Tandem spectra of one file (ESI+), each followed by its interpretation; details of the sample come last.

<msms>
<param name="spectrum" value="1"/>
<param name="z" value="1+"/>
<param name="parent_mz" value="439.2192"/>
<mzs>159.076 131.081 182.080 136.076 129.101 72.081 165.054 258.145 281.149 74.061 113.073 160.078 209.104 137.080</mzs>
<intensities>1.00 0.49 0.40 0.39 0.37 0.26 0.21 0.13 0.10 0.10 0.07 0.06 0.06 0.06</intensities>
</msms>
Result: Assigned ions: 182.080 C9H12NO3+, 159.076 C6H11N2O3+, 131.081 C5H11N2O2+. C20H31N4O7+; most likely C20H30N4O7 as [M+H]+. No structure assigned. Confidence 1.00. Elutes at 87 s.
Candidates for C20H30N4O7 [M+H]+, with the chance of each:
CC(C)C(NC(=O)CNC(=O)C(N)C(C)O)C(=O)NC(Cc1ccc(O)cc1)C(=O)O (in silico) 0.18
none of these 0.82

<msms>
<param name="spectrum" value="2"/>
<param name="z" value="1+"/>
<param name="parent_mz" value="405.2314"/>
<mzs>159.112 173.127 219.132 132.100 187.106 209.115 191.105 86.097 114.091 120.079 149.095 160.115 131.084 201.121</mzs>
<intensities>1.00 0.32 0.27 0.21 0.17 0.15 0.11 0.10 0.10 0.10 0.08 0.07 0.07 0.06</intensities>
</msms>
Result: C17H33N4O7+; most likely C17H32N4O7 as [M+H]+. No structure assigned. Confidence 0.97. Elutes at 162 s.
Candidates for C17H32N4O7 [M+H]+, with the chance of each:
CC(C)CC(NC(=O)C(CO)NC(=O)C(NC(=O)C(N)CO)C(C)C)C(=O)O (in silico) 0.16
CCC(C)C(NC(=O)C(CO)NC(=O)C(NC(=O)C(N)CO)C(C)C)C(=O)O (in silico) 0.06
none of these 0.78

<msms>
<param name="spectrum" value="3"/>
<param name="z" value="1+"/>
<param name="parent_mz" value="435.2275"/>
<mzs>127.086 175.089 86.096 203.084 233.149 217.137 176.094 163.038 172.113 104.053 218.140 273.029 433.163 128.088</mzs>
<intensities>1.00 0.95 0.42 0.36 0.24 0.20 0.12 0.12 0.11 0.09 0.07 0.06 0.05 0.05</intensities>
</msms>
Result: C18H35N4O6S+; most likely C18H34N4O6S as [M+H]+. No structure assigned. Confidence 0.96. Elutes at 132 s.
Candidates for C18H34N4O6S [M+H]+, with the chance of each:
CSCCC(NC(=O)C(C)N)C(=O)NC(CC(C)C)C(=O)NC(C(=O)O)C(C)O (in silico) 0.09
CCC(C)C(NC(=O)C(CCSC)NC(=O)C(C)N)C(=O)NC(C(=O)O)C(C)O (in silico) 0.04
none of these 0.87

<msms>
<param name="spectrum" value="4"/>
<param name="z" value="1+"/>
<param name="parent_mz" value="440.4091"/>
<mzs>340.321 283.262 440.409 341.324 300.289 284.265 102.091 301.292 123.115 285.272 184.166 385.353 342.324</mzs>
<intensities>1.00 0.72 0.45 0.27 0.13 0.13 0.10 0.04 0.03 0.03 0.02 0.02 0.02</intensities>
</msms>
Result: Main product ions: 340.321 C21H42NO2+, 300.289 C18H38NO2+, 283.262 C18H35O2+. C27H54NO3+; most likely C27H53NO3 as [M+H]+. No structure assigned. Confidence 0.93. Elutes at 439 s.
Candidates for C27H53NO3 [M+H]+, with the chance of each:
CCCCCCCCCCCCCCCC(=O)OCCN1C(C)(C)CC(O)CC1(C)C (in silico) 0.20
none of these 0.80

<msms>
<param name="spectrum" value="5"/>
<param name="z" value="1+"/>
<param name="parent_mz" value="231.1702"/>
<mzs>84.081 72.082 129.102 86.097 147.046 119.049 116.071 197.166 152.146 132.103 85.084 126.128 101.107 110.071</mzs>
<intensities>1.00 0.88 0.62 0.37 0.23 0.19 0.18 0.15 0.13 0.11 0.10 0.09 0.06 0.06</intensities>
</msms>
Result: C11H23N2O3+; most likely C11H22N2O3 as [M+H]+. No structure assigned. Likely class: Carboxylic acids and derivatives. Confidence 0.98. Elutes at 72 s.
Candidates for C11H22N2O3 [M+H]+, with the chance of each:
Valylleucine, CC(C)CC(NC(=O)C(N)C(C)C)C(=O)O 0.11
ValylIsoleucine, CCC(C)C(NC(=O)C(N)C(C)C)C(=O)O 0.10
none of these 0.79

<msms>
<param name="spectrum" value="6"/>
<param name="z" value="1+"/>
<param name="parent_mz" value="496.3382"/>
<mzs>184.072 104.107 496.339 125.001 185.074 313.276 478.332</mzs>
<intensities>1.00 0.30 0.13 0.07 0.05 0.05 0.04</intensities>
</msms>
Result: Lipid: LPC 16:0 (C24H50NO7P, [M+H]+). Elutes at 393 s.

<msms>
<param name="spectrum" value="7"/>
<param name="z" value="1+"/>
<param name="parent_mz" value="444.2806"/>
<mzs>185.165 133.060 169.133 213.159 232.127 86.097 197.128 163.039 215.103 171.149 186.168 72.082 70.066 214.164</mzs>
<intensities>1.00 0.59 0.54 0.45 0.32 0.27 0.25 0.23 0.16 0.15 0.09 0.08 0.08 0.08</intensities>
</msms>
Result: C20H38N5O6+; most likely C20H37N5O6 as [M+H]+. No structure assigned. Confidence 0.94. Elutes at 138 s.
Candidates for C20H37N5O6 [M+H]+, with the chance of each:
CC(C)CC(N)C(=O)NC(C(=O)NC(C(=O)NC(CC(N)=O)C(=O)O)C(C)C)C(C)C (in silico) 0.11
CC(C)CC(NC(=O)C(N)C(C)C)C(=O)NC(C(=O)NC(CC(N)=O)C(=O)O)C(C)C 0.04
none of these 0.85

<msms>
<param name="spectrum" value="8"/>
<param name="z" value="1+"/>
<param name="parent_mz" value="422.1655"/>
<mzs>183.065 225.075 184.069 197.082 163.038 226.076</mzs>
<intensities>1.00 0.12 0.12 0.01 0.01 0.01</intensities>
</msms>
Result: C17H28NO11+; most likely C17H24O11 as [M+NH4]+. No structure assigned. Confidence 0.99. Elutes at 129 s.

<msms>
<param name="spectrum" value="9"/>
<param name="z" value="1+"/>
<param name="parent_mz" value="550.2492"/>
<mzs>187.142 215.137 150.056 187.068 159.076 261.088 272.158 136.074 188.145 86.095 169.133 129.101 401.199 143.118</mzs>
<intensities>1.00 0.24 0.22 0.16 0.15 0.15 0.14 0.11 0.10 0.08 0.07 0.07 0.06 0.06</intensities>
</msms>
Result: C22H40N5O9S+; most likely C22H39N5O9S as [M+H]+. No structure assigned. Confidence 0.98. Elutes at 169 s.

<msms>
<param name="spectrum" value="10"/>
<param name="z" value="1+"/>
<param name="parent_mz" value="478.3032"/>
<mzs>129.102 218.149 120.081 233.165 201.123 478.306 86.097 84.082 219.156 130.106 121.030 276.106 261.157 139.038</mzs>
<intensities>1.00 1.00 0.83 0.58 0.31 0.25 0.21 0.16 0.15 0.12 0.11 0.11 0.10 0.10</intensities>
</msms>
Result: Assigned ions: 233.165 C14H21N2O+, 218.149 C9H20N3O3+, 201.123 C9H17N2O3+, 139.038 C7H7O3+, 86.097 C5H12N+, 84.082 C5H10N+. C24H40N5O5+; most likely C24H39N5O5 as [M+H]+. No structure assigned. Likely class: Polypeptides. Confidence 0.99. Elutes at 113 s.
Candidates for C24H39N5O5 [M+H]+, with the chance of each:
CCC(C)C(NC(=O)C(N)Cc1ccccc1)C(=O)NC(CCCCN)C(=O)NC(C)C(=O)O (in silico) 0.13
CC(C)CC(NC(=O)C(N)Cc1ccccc1)C(=O)NC(CCCCN)C(=O)NC(C)C(=O)O (in silico) 0.07
none of these 0.80

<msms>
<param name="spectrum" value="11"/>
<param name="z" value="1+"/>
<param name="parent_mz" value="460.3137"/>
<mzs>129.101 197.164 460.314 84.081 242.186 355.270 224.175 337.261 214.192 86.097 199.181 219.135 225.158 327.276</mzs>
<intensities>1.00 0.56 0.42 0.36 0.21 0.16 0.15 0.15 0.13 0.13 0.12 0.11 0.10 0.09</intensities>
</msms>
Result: C21H42N5O6+; most likely C21H41N5O6 as [M+H]+. No structure assigned. Likely class: Polypeptides. Confidence 0.99. Elutes at 75 s.

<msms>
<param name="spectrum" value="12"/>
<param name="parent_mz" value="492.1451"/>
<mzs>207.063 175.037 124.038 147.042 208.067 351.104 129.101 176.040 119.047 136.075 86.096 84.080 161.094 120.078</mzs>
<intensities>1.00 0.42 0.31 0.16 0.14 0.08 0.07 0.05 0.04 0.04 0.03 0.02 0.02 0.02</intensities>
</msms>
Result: Not annotated. Elutes at 174 s.

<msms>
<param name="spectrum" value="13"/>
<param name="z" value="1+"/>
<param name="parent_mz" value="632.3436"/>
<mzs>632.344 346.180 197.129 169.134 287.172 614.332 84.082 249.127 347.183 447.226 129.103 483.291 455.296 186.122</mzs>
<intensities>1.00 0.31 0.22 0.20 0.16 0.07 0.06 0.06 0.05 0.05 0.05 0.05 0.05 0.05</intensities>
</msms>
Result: C27H50N7O8S+; most likely C27H49N7O8S as [M+H]+. No structure assigned. Confidence 0.96. Elutes at 101 s.

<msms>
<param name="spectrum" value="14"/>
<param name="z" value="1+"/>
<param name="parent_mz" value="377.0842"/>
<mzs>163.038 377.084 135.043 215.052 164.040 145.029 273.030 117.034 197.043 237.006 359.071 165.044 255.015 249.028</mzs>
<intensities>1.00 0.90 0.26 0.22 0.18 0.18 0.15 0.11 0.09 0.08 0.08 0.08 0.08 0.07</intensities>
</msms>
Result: [M+Na]+ of C16H18O9. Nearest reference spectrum Chlorogenic Acid, O=C(C=Cc1ccc(O)c(O)c1)OC1CC(O)(C(=O)O)CC(O)C1O; the fit is partial, so an isomer is as likely. The isomer Cryptochlorogenic acid (O=C(C=Cc1ccc(O)c(O)c1)OC1C(O)CC(O)(C(=O)O)CC1O) fits about as well. Elutes at 126 s.

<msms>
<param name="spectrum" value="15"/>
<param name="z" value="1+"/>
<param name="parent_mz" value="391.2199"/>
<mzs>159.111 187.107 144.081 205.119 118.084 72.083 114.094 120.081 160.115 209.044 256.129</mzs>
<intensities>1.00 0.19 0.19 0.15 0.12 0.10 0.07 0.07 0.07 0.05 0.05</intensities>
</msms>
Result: Fragment formulas: 205.119 C8H17N2O4+, 187.107 C8H15N2O3+, 159.111 C7H15N2O2+, 144.081 C10H10N+. C16H31N4O7+; most likely C16H30N4O7 as [M+H]+. No structure assigned. Confidence 0.97. Elutes at 94 s.
Candidates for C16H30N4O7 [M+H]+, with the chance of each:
CC(C)C(NC(=O)C(CO)NC(=O)C(NC(=O)C(N)CO)C(C)C)C(=O)O (in silico) 0.20
none of these 0.80

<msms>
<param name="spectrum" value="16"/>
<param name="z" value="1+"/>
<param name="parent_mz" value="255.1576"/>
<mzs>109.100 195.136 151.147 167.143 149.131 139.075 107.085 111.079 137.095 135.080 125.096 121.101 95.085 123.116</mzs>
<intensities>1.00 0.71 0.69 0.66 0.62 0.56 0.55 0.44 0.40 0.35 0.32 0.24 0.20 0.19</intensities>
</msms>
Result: Fragment formulas: 195.136 C12H19O2+, 151.147 C11H19+, 109.100 C8H13+. The ion is C14H23O4+. Confidence 1.00. Elutes at 302 s.

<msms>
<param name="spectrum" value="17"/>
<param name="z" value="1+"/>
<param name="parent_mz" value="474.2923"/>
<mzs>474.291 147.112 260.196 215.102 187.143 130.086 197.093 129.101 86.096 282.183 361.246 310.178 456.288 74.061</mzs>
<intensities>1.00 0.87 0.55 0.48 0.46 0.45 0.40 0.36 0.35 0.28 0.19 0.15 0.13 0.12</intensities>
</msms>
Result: C21H40N5O7+; most likely C21H39N5O7 as [M+H]+. No structure assigned. Likely class: Carboxylic acids and derivatives. Confidence 0.99. Elutes at 89 s.
Candidates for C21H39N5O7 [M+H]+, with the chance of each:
CC(=O)NC(C)C(=O)NC(C(=O)NC(CC(C)C)C(=O)NC(CCCCN)C(=O)O)C(C)O (in silico) 0.13
none of these 0.87

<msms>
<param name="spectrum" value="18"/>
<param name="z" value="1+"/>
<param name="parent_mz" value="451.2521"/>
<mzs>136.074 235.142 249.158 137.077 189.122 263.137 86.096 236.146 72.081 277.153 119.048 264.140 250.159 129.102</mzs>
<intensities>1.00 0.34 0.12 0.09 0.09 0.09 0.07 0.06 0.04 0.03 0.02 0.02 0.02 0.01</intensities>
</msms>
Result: Peaks explained: 249.158 C14H21N2O2+, 189.122 C8H17N2O3+. C22H35N4O6+; most likely C22H34N4O6 as [M+H]+. No structure assigned. Confidence 1.00. Elutes at 165 s.

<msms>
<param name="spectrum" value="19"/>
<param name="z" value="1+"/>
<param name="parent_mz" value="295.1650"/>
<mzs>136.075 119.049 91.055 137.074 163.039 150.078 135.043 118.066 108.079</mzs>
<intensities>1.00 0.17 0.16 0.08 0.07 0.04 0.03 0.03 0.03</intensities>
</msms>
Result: H-Tyr-Leu-OH, CC(C)CC(NC(=O)C(N)Cc1ccc(O)cc1)C(=O)O or a close isomer (C15H22N2O4, [M+H]+). Likely class: Carboxylic acids and derivatives. Confidence 0.95. Elutes at 125 s.
Candidates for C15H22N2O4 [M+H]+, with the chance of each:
H-Tyr-Leu-OH, CC(C)CC(NC(=O)C(N)Cc1ccc(O)cc1)C(=O)O 0.40
H-Tyr-Ile-OH, CCC(C)C(NC(=O)C(N)Cc1ccc(O)cc1)C(=O)O 0.09
none of these 0.51

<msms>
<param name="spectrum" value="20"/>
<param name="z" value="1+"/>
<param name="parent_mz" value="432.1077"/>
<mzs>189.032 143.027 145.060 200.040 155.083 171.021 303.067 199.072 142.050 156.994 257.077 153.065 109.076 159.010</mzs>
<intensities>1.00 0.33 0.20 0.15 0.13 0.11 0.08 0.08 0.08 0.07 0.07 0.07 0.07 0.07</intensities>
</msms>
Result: C16H22N3O9S+; most likely C16H21N3O9S as [M+H]+. No structure assigned. Confidence 0.93. Elutes at 69 s.

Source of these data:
Organism: Solanum tuberosum
Mass spectrometer: maXis
Preparation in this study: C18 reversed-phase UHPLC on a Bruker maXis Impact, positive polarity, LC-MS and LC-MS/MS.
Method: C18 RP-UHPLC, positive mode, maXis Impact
Study: Food potato 2018
